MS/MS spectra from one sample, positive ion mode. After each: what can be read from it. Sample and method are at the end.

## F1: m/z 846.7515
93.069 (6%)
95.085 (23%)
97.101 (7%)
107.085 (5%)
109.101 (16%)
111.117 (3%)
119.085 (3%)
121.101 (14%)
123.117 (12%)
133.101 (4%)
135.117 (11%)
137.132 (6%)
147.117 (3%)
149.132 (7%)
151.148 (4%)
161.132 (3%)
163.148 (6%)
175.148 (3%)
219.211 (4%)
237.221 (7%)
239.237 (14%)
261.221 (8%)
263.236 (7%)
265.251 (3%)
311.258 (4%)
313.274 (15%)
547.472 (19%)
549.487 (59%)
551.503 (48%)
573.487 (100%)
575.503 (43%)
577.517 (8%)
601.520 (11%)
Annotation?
Lipid: TG 50:3 (C53H96O6, [M+NH4]+). RT = 27.3 min

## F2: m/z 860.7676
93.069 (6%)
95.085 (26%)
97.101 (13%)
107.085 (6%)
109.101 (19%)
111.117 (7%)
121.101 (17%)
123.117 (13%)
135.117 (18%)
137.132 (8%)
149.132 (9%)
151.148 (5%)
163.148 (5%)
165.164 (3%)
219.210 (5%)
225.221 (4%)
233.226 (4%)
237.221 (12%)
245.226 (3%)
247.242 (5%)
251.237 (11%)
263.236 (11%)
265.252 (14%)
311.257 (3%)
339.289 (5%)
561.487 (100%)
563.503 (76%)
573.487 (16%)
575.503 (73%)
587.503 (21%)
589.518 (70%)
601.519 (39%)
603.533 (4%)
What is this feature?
triacylglycerol; TG 51:3; C54H98O6; [M+NH4]+. RT = 27.3 min

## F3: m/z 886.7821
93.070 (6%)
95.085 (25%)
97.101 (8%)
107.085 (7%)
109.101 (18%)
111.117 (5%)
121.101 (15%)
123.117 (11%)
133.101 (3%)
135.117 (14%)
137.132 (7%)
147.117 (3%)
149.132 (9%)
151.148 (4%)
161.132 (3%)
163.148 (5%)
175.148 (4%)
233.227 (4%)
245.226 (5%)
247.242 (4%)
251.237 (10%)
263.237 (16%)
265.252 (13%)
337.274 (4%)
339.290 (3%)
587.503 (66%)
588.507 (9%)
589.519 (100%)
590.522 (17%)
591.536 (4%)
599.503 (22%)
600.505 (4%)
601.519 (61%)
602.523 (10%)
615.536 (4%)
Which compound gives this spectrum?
Level 3: TG 53:4 | C56H100O6 | [M+NH4]+. RT = 27.4 min

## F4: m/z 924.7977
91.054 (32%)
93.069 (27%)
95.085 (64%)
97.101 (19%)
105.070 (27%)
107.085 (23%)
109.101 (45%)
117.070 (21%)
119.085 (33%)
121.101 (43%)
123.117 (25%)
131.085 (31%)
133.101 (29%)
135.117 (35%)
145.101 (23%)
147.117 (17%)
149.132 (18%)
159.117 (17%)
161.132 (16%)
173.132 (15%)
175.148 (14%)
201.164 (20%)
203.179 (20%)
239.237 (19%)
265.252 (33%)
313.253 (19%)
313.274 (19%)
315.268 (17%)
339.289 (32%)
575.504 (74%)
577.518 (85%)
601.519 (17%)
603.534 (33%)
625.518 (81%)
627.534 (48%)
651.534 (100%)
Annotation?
Lipid: TG 56:6 (C59H102O6, [M+NH4]+). RT = 27.4 min

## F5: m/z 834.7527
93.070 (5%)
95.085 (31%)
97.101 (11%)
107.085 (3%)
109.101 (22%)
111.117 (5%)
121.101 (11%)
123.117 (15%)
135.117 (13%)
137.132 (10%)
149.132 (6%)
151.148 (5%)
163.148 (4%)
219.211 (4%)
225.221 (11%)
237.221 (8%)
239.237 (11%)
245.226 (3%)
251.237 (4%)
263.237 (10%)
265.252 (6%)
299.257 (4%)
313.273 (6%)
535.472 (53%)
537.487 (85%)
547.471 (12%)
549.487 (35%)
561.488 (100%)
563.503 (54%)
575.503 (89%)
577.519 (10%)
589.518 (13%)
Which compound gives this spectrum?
[M+NH4]+ of TG 49:2, C52H96O6 (rule-based lipid annotation). RT = 27.4 min

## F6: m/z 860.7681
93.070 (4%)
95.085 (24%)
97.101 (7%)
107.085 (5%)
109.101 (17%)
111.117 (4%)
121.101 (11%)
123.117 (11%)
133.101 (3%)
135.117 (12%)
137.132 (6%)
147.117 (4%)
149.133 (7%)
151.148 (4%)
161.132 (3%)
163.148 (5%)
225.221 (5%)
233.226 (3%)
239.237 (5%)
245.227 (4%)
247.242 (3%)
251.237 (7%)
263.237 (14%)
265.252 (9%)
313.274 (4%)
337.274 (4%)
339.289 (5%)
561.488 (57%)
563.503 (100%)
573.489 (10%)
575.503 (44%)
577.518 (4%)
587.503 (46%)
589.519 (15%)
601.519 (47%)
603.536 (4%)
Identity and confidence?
[M+NH4]+ of TG 51:3, C54H98O6 (rule-based lipid annotation). RT = 27.5 min

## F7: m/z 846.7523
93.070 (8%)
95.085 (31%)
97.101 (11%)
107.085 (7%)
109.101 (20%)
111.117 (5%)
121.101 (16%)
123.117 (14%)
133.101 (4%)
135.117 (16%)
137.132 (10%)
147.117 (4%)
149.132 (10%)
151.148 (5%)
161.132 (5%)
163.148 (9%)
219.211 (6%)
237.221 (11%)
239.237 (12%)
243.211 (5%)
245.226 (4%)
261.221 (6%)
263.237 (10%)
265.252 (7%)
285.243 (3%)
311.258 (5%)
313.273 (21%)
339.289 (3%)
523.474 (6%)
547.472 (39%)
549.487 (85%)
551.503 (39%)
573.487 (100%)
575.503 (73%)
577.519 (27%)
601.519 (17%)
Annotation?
triacylglycerol; TG 50:3; C53H96O6; [M+NH4]+. RT = 27.5 min

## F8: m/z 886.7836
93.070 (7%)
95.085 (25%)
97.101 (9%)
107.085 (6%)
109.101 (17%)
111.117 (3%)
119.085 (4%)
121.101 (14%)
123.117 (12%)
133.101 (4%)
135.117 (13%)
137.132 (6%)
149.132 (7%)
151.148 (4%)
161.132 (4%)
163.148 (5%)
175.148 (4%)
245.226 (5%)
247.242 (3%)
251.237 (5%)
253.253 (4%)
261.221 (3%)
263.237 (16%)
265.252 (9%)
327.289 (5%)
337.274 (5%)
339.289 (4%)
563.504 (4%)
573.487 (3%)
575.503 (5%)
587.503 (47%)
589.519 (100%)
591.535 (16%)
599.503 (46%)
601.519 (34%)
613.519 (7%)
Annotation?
triacylglycerol; TG 53:4; C56H100O6; [M+NH4]+. Sum composition; the individual chains are not resolved. RT = 27.5 min

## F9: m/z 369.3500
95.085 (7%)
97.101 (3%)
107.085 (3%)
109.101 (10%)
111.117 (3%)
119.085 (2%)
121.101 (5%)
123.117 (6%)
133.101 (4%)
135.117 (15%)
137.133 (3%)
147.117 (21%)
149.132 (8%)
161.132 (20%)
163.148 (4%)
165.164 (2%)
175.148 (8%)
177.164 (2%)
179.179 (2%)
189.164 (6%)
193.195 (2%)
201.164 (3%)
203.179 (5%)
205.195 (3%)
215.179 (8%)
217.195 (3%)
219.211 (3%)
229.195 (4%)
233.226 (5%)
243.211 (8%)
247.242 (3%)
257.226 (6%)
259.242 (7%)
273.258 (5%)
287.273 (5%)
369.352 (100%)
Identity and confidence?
Ion formula C27H45+; adduct and structure open. Likely class: Steroids and steroid derivatives. Confidence 1.00. RT = 27.5 min

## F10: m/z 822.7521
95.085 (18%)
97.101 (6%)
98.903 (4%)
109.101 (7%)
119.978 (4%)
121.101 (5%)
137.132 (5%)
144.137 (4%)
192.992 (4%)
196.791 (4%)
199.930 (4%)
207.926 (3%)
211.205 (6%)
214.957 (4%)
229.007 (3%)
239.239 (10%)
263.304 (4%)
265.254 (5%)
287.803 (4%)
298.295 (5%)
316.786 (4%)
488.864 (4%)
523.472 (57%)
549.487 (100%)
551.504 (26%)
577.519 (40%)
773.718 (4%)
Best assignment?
Lipid: TG 48:1 (C51H96O6, [M+NH4]+). RT = 27.5 min

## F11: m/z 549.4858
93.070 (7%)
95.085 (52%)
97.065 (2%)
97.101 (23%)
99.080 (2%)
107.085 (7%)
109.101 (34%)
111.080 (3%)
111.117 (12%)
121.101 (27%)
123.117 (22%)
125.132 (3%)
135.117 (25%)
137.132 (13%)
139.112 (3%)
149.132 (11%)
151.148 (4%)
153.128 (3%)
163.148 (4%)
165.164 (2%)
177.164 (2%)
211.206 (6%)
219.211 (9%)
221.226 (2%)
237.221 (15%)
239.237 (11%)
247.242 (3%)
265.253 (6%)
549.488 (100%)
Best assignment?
Ion formula C35H65O4+; adduct and structure open. Confidence 0.99. RT = 27.6 min

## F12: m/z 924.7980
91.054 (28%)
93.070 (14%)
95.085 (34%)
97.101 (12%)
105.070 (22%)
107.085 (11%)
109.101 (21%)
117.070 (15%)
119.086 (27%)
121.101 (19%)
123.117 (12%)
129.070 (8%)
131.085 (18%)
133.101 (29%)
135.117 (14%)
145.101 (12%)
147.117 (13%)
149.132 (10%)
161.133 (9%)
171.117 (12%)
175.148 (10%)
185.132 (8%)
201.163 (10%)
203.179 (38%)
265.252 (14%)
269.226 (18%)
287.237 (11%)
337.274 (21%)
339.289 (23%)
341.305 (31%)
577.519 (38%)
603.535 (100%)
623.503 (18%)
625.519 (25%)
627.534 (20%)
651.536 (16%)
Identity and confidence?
Lipid: TG 56:6 (C59H102O6, [M+NH4]+). RT = 27.6 min

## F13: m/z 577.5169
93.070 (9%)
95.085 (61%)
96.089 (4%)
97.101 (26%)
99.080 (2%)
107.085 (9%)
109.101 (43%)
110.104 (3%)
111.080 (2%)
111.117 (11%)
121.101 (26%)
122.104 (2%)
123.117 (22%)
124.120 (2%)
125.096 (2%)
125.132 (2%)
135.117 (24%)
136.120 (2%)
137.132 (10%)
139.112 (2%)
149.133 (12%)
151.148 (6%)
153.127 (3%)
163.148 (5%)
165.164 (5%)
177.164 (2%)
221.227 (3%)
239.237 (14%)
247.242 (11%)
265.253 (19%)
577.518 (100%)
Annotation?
Ion formula C37H69O4+; adduct and structure open. Likely class: Glycerolipids. Confidence 1.00. RT = 27.6 min

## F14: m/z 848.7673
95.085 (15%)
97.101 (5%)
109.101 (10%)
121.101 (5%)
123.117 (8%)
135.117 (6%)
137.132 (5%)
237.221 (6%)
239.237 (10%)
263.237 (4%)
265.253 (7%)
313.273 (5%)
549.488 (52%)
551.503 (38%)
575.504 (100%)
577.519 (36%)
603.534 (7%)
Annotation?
[M+NH4]+ of TG 50:2, C53H98O6 (rule-based lipid annotation). RT = 27.7 min

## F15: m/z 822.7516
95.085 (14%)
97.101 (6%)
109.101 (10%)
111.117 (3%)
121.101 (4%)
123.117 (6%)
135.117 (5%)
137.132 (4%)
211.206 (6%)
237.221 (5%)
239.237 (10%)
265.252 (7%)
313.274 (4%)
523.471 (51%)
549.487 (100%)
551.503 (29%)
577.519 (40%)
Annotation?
triacylglycerol; TG 48:1; C51H96O6; [M+NH4]+. RT = 27.7 min

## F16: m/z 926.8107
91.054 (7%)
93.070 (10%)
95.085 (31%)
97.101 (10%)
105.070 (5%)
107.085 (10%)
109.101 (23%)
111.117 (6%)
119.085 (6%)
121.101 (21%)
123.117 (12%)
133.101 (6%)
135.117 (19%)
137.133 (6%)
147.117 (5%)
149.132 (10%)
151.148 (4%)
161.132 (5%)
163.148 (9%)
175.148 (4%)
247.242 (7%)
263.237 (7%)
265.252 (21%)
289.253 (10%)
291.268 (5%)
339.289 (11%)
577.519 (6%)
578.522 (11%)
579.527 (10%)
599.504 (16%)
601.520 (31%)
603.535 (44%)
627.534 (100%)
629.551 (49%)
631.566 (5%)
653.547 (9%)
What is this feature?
Level 3: TG 56:5 | C59H104O6 | [M+NH4]+. RT = 27.7 min

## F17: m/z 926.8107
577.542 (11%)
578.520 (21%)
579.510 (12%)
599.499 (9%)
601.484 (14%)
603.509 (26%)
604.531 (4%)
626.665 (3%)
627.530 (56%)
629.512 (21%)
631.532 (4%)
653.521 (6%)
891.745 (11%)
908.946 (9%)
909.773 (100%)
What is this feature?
Level 3: TG 56:5 | C59H104O6 | [M+NH4]+. RT = 27.7 min

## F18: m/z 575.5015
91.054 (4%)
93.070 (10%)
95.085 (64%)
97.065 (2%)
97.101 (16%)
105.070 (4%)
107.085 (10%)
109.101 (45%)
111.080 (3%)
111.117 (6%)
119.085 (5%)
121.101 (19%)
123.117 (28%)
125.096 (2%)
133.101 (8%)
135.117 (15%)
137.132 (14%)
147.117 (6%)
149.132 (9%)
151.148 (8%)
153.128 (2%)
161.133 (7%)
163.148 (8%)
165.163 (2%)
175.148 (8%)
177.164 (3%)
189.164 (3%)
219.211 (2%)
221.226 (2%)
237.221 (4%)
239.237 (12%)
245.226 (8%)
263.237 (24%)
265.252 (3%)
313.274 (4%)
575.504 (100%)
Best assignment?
Ion formula C37H67O4+; adduct and structure open. Confidence 0.99. RT = 27.7 min

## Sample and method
Organism: Homo sapiens
MS platform: LTQ Velos ETD
Method: LC-MS/MS lipidomics positive mode
Clinical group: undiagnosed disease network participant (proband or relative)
Material: blood plasma
Title: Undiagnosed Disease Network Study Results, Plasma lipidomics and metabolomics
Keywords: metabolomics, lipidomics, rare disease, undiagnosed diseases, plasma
